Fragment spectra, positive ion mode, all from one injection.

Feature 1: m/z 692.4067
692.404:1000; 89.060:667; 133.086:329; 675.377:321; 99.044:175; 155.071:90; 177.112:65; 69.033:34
Likely formula C30H58O16 ([M+NH4]+, ion C30H62NO16+). Confidence 0.91. Retention 318 s.
Peaks: 69.033: C4H5O+; 89.060: C4H9O2+; 99.044: C5H7O2+; 133.086: C6H13O3+; 155.071: C8H11O3+; 177.112: C8H17O4+; 675.377: C30H59O16+ (NH3 lost); 692.404: C30H62NO16+ (precursor)
Chance of each structure for C30H58O16 [M+NH4]+: O=C(O)CCCCC(=O)OCCOCCOCCOCCOCCOCCOCCOCCOCCOCCOCCOCCO (0.16); O=C(CCCCC(=O)OCCOCCOCCOCCOCCOCCO)OCCOCCOCCOCCOCCOCCO (in silico) (0.07); O=C(CCCCC(=O)OCCOCCOCCOCCOCCOCCOCCO)OCCOCCOCCOCCOCCO (in silico) (0.03); none of these (0.74)

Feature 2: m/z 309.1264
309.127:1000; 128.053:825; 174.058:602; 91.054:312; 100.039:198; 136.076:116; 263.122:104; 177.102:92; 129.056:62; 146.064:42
Composition C15H21N2O3S+; not identified further. Confidence 1.00. Retention 270 s.
Peaks: 91.054: C7H7+; 100.039: C4H6NO2+; 128.053: C6H10NS+; 136.076: C8H10NO+; 146.064: C6H12NOS+; 174.058: C7H12NO2S+; 177.102: C10H13N2O+; 263.122: C14H19N2OS+ (CH2O2 lost); 309.127: C15H21N2O3S+ (precursor)

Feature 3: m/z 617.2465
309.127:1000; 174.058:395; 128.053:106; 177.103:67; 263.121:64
Composition C30H41N4O6S2+; not identified further. Confidence 0.96. Retention 288 s.
Peaks: 128.053: C6H10NS+; 174.058: C7H12NO2S+; 177.103: C10H13N2O+; 263.121: C14H19N2OS+

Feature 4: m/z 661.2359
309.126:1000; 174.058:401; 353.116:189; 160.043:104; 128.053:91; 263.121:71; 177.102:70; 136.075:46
Formula only (level 4): ion C21H45N2O19S+; adduct uncertain. Retention 278 s.
Peaks: 128.053: C6H10NS+; 136.075: C8H10NO+; 160.043: C6H10NO2S+; 174.058: C7H12NO2S+; 177.102: C10H13N2O+; 263.121: C14H19N2OS+; 309.126: C15H21N2O3S+; 353.116: C16H21N2O5S+

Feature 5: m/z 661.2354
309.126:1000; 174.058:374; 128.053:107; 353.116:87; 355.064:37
The ion is best explained as C21H45N2O19S+. Retention 306 s.
Peaks: 128.053: C6H10NS+; 174.058: C7H12NO2S+; 309.126: C15H21N2O3S+; 353.116: C16H21N2O5S+

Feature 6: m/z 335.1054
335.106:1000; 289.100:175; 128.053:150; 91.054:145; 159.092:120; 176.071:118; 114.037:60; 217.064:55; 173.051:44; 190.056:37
Formula C16H18N2O4S, ion [M+H]+. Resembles Penicillin G (CC1(C)SC2C(NC(=O)Cc3ccccc3)C(=O)N2C1C(=O)O) but not peak for peak; possibly an isomer. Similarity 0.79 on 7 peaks. Retention 248 s.
Peaks: 91.054: C7H7+; 114.037: C5H8NS+; 128.053: C6H10NS+; 159.092: C10H11N2+; 176.071: C10H10NO2+; 289.100: C15H17N2O2S+ (CH2O2 lost); 335.106: C16H19N2O4S+ (precursor)

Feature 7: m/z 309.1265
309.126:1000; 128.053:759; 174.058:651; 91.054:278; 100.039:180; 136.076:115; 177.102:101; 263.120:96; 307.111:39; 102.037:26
Composition C15H21N2O3S+; not identified further. Confidence 1.00. Retention 313 s.
Peaks: 91.054: C7H7+; 100.039: C4H6NO2+; 128.053: C6H10NS+; 136.076: C8H10NO+; 174.058: C7H12NO2S+; 177.102: C10H13N2O+; 263.120: C14H19N2OS+ (CH2O2 lost); 309.126: C15H21N2O3S+ (precursor)

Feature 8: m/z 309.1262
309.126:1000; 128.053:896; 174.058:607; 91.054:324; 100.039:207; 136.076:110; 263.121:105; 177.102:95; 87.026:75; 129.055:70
Composition C15H21N2O3S+; not identified further. Confidence 1.00. Retention 267 s.
Peaks: 87.026: C4H7S+; 91.054: C7H7+; 100.039: C4H6NO2+; 128.053: C6H10NS+; 136.076: C8H10NO+; 174.058: C7H12NO2S+; 177.102: C10H13N2O+; 263.121: C14H19N2OS+ (CH2O2 lost); 309.126: C15H21N2O3S+ (precursor)

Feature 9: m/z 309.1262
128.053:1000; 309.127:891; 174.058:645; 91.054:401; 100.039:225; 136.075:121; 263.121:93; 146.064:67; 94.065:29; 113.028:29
Composition C15H21N2O3S+; not identified further. Confidence 1.00. Retention 223 s.
Peaks: 91.054: C7H7+; 100.039: C4H6NO2+; 128.053: C6H10NS+; 136.075: C8H10NO+; 146.064: C6H12NOS+; 174.058: C7H12NO2S+; 263.121: C14H19N2OS+ (CH2O2 lost); 309.127: C15H21N2O3S+ (precursor)

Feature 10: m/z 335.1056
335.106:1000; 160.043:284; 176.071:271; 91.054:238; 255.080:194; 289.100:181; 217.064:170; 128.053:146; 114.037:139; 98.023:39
Formula C16H18N2O4S, ion [M+H]+. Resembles Penicillin G (CC1(C)SC2C(NC(=O)Cc3ccccc3)C(=O)N2C1C(=O)O) but not peak for peak; possibly an isomer. Retention 262 s.
Peaks: 91.054: C7H7+; 98.023: C4H4NO2+; 114.037: C5H8NS+; 128.053: C6H10NS+; 160.043: C6H10NO2S+; 176.071: C10H10NO2+; 217.064: C8H13N2O3S+; 289.100: C15H17N2O2S+ (CH2O2 lost); 335.106: C16H19N2O4S+ (precursor)

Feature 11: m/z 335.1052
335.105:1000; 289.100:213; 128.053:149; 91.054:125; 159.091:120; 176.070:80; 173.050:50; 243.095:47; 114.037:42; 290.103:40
C16H18N2O4S, [M+H]+: Penicillin G or an isomer (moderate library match). CC1(C)SC2C(NC(=O)Cc3ccccc3)C(=O)N2C1C(=O)O. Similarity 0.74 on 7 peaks. Retention 219 s.
Peaks: 91.054: C7H7+; 114.037: C5H8NS+; 128.053: C6H10NS+; 159.091: C10H11N2+; 176.070: C10H10NO2+; 289.100: C15H17N2O2S+ (CH2O2 lost); 335.105: C16H19N2O4S+ (precursor)

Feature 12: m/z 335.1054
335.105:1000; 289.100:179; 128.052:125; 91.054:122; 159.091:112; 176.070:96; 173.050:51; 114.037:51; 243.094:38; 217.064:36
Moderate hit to Penicillin G, CC1(C)SC2C(NC(=O)Cc3ccccc3)C(=O)N2C1C(=O)O; C16H18N2O4S as [M+H]+. The formula is firmer than the structure. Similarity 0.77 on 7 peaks. Retention 246 s.
Peaks: 91.054: C7H7+; 114.037: C5H8NS+; 128.052: C6H10NS+; 159.091: C10H11N2+; 176.070: C10H10NO2+; 289.100: C15H17N2O2S+ (CH2O2 lost); 335.105: C16H19N2O4S+ (precursor)

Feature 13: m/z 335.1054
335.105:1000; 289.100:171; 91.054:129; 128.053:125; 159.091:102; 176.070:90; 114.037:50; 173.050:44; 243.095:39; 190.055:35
Tentative: Penicillin G (C16H18N2O4S, [M+H]+), O=C(O)C1N2C(=O)C(NC(=O)Cc3ccccc3)C2SC1(C)C, or a close isomer. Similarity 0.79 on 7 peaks. Retention 245 s.
Peaks: 91.054: C7H7+; 114.037: C5H8NS+; 128.053: C6H10NS+; 159.091: C10H11N2+; 176.070: C10H10NO2+; 289.100: C15H17N2O2S+ (CH2O2 lost); 335.105: C16H19N2O4S+ (precursor)

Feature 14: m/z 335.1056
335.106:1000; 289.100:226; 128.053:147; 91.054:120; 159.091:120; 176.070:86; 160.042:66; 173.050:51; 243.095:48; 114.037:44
[M+H]+ of C16H18N2O4S. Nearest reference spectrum Penicillin G, CC1(C)SC2C(NC(=O)Cc3ccccc3)C(=O)N2C1C(=O)O; the fit is partial, so an isomer is as likely. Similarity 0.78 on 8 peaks. Retention 233 s.
Peaks: 91.054: C7H7+; 114.037: C5H8NS+; 128.053: C6H10NS+; 159.091: C10H11N2+; 160.042: C6H10NO2S+; 176.070: C10H10NO2+; 289.100: C15H17N2O2S+ (CH2O2 lost); 335.106: C16H19N2O4S+ (precursor)

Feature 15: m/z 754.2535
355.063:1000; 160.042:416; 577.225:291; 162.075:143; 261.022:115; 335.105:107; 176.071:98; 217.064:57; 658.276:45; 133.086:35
Precursor ion composition C26H48N3O20S+; no structure assigned. Retention 339 s.
Peaks: 160.042: C6H10NO2S+; 162.075: C6H12NO4+; 176.071: C10H10NO2+; 261.022: C13H9O4S+

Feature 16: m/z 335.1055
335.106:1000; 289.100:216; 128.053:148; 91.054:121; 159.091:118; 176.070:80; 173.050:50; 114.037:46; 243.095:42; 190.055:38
Tentative: Penicillin G (C16H18N2O4S, [M+H]+), CC1(C)SC2C(NC(=O)Cc3ccccc3)C(=O)N2C1C(=O)O, or a close isomer. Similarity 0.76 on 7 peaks. Retention 218 s.
Peaks: 91.054: C7H7+; 114.037: C5H8NS+; 128.053: C6H10NS+; 159.091: C10H11N2+; 176.070: C10H10NO2+; 289.100: C15H17N2O2S+ (CH2O2 lost); 335.106: C16H19N2O4S+ (precursor)

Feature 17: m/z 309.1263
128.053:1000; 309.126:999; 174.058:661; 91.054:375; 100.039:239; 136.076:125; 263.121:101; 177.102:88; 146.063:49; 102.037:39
Composition C15H21N2O3S+; not identified further. Class: Carboxylic acids and derivatives. Confidence 1.00. Retention 256 s.
Peaks: 91.054: C7H7+; 100.039: C4H6NO2+; 128.053: C6H10NS+; 136.076: C8H10NO+; 146.063: C6H12NOS+; 174.058: C7H12NO2S+; 177.102: C10H13N2O+; 263.121: C14H19N2OS+ (CH2O2 lost); 309.126: C15H21N2O3S+ (precursor)

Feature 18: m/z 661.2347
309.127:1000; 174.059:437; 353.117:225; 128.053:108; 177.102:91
The ion is best explained as C21H45N2O19S+. Retention 251 s.
Peaks: 128.053: C6H10NS+; 174.059: C7H12NO2S+; 177.102: C10H13N2O+; 309.127: C15H21N2O3S+

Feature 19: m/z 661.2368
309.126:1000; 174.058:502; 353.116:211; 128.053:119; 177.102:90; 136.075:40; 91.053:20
The ion is best explained as C21H45N2O19S+. Retention 254 s.
Peaks: 128.053: C6H10NS+; 136.075: C8H10NO+; 174.058: C7H12NO2S+; 177.102: C10H13N2O+; 309.126: C15H21N2O3S+; 353.116: C16H21N2O5S+

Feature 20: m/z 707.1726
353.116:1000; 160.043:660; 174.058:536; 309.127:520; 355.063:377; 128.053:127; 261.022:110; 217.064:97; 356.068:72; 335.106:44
Ion C24H40N2O18PS+; neutral C24H39N2O18PS, RDBE 7; structure open. Retention 316 s.
Peaks: 128.053: C6H10NS+; 160.043: C6H10NO2S+; 174.058: C7H12NO2S+

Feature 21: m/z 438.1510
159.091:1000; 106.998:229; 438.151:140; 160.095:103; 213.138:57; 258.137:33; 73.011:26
Not annotated. Retention 251 s.

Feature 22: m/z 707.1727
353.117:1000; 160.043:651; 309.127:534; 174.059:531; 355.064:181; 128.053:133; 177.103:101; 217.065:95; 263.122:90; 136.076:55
The ion is best explained as C24H40N2O18PS+. Retention 308 s.
Peaks: 128.053: C6H10NS+; 136.076: C8H10NO+; 160.043: C6H10NO2S+; 174.059: C7H12NO2S+; 177.103: C10H13N2O+

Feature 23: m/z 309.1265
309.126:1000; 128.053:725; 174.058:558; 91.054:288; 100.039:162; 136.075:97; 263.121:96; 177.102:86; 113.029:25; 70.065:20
Composition C15H21N2O3S+; not identified further. Confidence 1.00. Retention 312 s.
Peaks: 91.054: C7H7+; 100.039: C4H6NO2+; 128.053: C6H10NS+; 136.075: C8H10NO+; 174.058: C7H12NO2S+; 177.102: C10H13N2O+; 263.121: C14H19N2OS+ (CH2O2 lost); 309.126: C15H21N2O3S+ (precursor)

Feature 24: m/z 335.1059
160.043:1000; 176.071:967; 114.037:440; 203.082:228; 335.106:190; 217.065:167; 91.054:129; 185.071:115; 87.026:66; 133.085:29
Putatively Penicillin G (C16H18N2O4S, [M+H]+): CC1(C)SC2C(NC(=O)Cc3ccccc3)C(=O)N2C1C(=O)O. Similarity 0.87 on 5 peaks. Retention 308 s.
Peaks: 87.026: C4H7S+; 91.054: C7H7+ benzyl/tropylium; 114.037: C5H8NS+; 160.043: C6H10NO2S+; 176.071: C10H10NO2+; 335.106: C16H19N2O4S+ (precursor)

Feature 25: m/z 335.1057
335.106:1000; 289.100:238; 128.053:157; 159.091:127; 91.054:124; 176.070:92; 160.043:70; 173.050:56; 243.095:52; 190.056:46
Level 3: C16H18N2O4S | [M+H]+ | Penicillin G or isomer | CC1(C)SC2C(NC(=O)Cc3ccccc3)C(=O)N2C1C(=O)O. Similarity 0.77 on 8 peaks. Retention 230 s.
Peaks: 91.054: C7H7+; 128.053: C6H10NS+; 159.091: C10H11N2+; 160.043: C6H10NO2S+; 176.070: C10H10NO2+; 289.100: C15H17N2O2S+ (CH2O2 lost); 335.106: C16H19N2O4S+ (precursor)

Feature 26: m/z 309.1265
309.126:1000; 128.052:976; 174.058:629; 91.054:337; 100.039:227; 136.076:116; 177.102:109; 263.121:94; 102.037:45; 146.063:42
Composition C15H21N2O3S+; not identified further. Confidence 1.00. Retention 255 s.
Peaks: 91.054: C7H7+; 100.039: C4H6NO2+; 102.037: C4H8NS+; 128.052: C6H10NS+; 136.076: C8H10NO+; 146.063: C6H12NOS+; 174.058: C7H12NO2S+; 177.102: C10H13N2O+; 263.121: C14H19N2OS+ (CH2O2 lost); 309.126: C15H21N2O3S+ (precursor)

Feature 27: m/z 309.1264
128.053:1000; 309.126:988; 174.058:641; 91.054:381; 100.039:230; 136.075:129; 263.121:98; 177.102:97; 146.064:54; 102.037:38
Composition C15H21N2O3S+; not identified further. Confidence 1.00. Retention 253 s.
Peaks: 91.054: C7H7+; 100.039: C4H6NO2+; 128.053: C6H10NS+; 136.075: C8H10NO+; 146.064: C6H12NOS+; 174.058: C7H12NO2S+; 177.102: C10H13N2O+; 263.121: C14H19N2OS+ (CH2O2 lost); 309.126: C15H21N2O3S+ (precursor)

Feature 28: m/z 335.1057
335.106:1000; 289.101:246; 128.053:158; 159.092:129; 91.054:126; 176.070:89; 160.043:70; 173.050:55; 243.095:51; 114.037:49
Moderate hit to Penicillin G, CC1(C)SC2C(NC(=O)Cc3ccccc3)C(=O)N2C1C(=O)O; C16H18N2O4S as [M+H]+. The formula is firmer than the structure. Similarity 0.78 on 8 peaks. Retention 232 s.
Peaks: 91.054: C7H7+; 114.037: C5H8NS+; 128.053: C6H10NS+; 159.092: C10H11N2+; 160.043: C6H10NO2S+; 176.070: C10H10NO2+; 289.101: C15H17N2O2S+ (CH2O2 lost); 335.106: C16H19N2O4S+ (precursor)

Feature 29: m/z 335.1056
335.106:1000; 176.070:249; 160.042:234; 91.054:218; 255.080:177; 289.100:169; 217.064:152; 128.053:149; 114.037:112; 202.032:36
Formula C16H18N2O4S, ion [M+H]+. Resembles Penicillin G (CC1(C)SC2C(NC(=O)Cc3ccccc3)C(=O)N2C1C(=O)O) but not peak for peak; possibly an isomer. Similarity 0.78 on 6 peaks. Retention 260 s.
Peaks: 91.054: C7H7+; 114.037: C5H8NS+; 128.053: C6H10NS+; 160.042: C6H10NO2S+; 176.070: C10H10NO2+; 289.100: C15H17N2O2S+ (CH2O2 lost); 335.106: C16H19N2O4S+ (precursor)

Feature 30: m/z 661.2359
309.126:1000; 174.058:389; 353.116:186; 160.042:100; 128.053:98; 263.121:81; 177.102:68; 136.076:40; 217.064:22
Level 4: C21H45N2O19S+. Retention 276 s.
Peaks: 128.053: C6H10NS+; 160.042: C6H10NO2S+; 174.058: C7H12NO2S+; 177.102: C10H13N2O+; 263.121: C14H19N2OS+; 309.126: C15H21N2O3S+; 353.116: C16H21N2O5S+

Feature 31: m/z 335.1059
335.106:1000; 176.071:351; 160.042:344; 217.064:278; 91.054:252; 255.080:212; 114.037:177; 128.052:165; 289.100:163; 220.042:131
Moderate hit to Penicillin G, CC1(C)SC2C(NC(=O)Cc3ccccc3)C(=O)N2C1C(=O)O; C16H18N2O4S as [M+H]+. The formula is firmer than the structure. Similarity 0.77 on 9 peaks. Retention 263 s.
Peaks: 91.054: C7H7+; 114.037: C5H8NS+; 128.052: C6H10NS+; 160.042: C6H10NO2S+; 176.071: C10H10NO2+; 217.064: C8H13N2O3S+; 220.042: C11H10NO2S+; 289.100: C15H17N2O2S+ (CH2O2 lost); 335.106: C16H19N2O4S+ (precursor)

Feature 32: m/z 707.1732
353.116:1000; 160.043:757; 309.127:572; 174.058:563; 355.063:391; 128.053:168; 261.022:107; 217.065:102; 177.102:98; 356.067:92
Level 4: C24H40N2O18PS+. Retention 311 s.
Peaks: 128.053: C6H10NS+; 160.043: C6H10NO2S+; 174.058: C7H12NO2S+; 177.102: C10H13N2O+

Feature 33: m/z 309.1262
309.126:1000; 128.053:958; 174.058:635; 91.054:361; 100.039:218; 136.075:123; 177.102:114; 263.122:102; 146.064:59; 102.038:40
Composition C15H21N2O3S+; not identified further. Confidence 1.00. Retention 239 s.
Peaks: 91.054: C7H7+; 100.039: C4H6NO2+; 102.038: C4H8NS+; 128.053: C6H10NS+; 136.075: C8H10NO+; 146.064: C6H12NOS+; 174.058: C7H12NO2S+; 177.102: C10H13N2O+; 263.122: C14H19N2OS+ (CH2O2 lost); 309.126: C15H21N2O3S+ (precursor)

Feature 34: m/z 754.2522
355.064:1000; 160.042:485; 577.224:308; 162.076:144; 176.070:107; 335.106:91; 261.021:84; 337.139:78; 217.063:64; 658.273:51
Precursor ion composition C31H49NO16PS+; no structure assigned. Retention 337 s.
Peaks: 160.042: C6H10NO2S+; 162.076: C6H12NO4+; 176.070: C10H10NO2+; 217.063: C9H14O4P+; 261.021: C13H9O4S+

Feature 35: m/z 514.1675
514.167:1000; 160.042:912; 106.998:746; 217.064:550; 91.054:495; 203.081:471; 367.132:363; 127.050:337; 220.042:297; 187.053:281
Likely formula C22H31N3O7S2 ([M+H]+, ion C22H32N3O7S2+). Class: Carboxylic acids and derivatives. Confidence 0.92. Retention 320 s.
Peaks: 91.054: C7H7+; 127.050: C5H7N2O2+; 160.042: C6H10NO2S+; 203.081: C11H11N2O2+; 220.042: C11H10NO2S+; 514.167: C22H32N3O7S2+ (precursor)

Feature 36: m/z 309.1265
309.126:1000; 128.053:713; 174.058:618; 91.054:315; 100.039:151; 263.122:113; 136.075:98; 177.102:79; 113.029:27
Composition C15H21N2O3S+; not identified further. Confidence 1.00. Retention 315 s.
Peaks: 91.054: C7H7+; 100.039: C4H6NO2+; 128.053: C6H10NS+; 136.075: C8H10NO+; 174.058: C7H12NO2S+; 177.102: C10H13N2O+; 263.122: C14H19N2OS+ (CH2O2 lost); 309.126: C15H21N2O3S+ (precursor)

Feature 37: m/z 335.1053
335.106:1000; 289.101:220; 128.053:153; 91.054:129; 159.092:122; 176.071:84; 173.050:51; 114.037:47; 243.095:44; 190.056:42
[M+H]+ of C16H18N2O4S. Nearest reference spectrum Penicillin G, CC1(C)SC2C(NC(=O)Cc3ccccc3)C(=O)N2C1C(=O)O; the fit is partial, so an isomer is as likely. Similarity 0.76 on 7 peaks. Retention 216 s.
Peaks: 91.054: C7H7+; 114.037: C5H8NS+; 128.053: C6H10NS+; 159.092: C10H11N2+; 176.071: C10H10NO2+; 289.101: C15H17N2O2S+ (CH2O2 lost); 335.106: C16H19N2O4S+ (precursor)

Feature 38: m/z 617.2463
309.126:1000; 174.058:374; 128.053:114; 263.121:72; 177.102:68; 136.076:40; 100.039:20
Composition C30H41N4O6S2+; not identified further. Confidence 0.96. Retention 300 s.
Peaks: 128.053: C6H10NS+; 174.058: C7H12NO2S+; 177.102: C10H13N2O+; 263.121: C14H19N2OS+

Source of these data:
Organism or sample type: Mus musculus
Instrument: impact II
Preparation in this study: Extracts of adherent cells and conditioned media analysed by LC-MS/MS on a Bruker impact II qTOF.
Sample: strain: RAW264.7; material: conditioned medium; time: 24 h post exposure; treatment: unexposed control
Study: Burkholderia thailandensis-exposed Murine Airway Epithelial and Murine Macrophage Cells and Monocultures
